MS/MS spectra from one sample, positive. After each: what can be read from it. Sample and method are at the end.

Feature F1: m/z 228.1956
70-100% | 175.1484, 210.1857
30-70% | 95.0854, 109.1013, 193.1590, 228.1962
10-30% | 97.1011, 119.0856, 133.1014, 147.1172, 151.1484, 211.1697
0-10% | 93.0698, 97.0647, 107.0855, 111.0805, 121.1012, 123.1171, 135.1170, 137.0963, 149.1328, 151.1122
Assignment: Composition C13H26NO2+; not identified further. Class: Fatty Acyls. Confidence 1.00. Retention time: 10.0 min.

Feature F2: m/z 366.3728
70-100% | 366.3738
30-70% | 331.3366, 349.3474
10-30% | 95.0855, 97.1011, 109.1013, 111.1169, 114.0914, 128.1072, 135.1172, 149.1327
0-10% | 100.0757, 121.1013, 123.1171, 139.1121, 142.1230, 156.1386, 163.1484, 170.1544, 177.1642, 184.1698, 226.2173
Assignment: Ion C24H48NO+, likely [M+H]+ of C24H47NO; structure open. Class: Fatty Acyls. Confidence 0.98. Retention time: 16.9 min.

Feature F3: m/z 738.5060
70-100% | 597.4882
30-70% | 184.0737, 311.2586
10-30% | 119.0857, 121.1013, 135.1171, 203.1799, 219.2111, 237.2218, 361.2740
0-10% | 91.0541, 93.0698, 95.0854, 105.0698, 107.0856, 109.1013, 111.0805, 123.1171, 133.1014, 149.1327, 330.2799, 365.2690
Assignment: Composition C41H73NO8P+; not identified further. Confidence 1.00. Retention time: 17.9 min.

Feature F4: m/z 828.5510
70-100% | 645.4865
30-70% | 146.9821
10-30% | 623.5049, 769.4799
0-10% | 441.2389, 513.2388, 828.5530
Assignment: Ion C46H80NNaO8P+, likely [M+Na]+ of C46H80NO8P; structure open. Class: Glycerophospholipids. Confidence 0.98. Retention time: 18.5 min.

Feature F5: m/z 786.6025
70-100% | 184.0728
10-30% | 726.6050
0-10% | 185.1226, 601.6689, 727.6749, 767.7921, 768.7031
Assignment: phosphatidylcholine; PC 36:2; C44H84NO8P; [M+H]+. Retention time: 21.9 min.

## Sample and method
Species: Homo sapiens
Mass spectrometer: LTQ Orbitrap Velos
Preparation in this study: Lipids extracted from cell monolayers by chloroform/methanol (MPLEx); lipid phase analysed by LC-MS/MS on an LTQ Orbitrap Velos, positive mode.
Treatment: Ebola virus infection
Time: 8 h
Material: hepatocarcinoma cell line cells
Extract: chloroform/methanol lipid phase (MPLEx)
Method: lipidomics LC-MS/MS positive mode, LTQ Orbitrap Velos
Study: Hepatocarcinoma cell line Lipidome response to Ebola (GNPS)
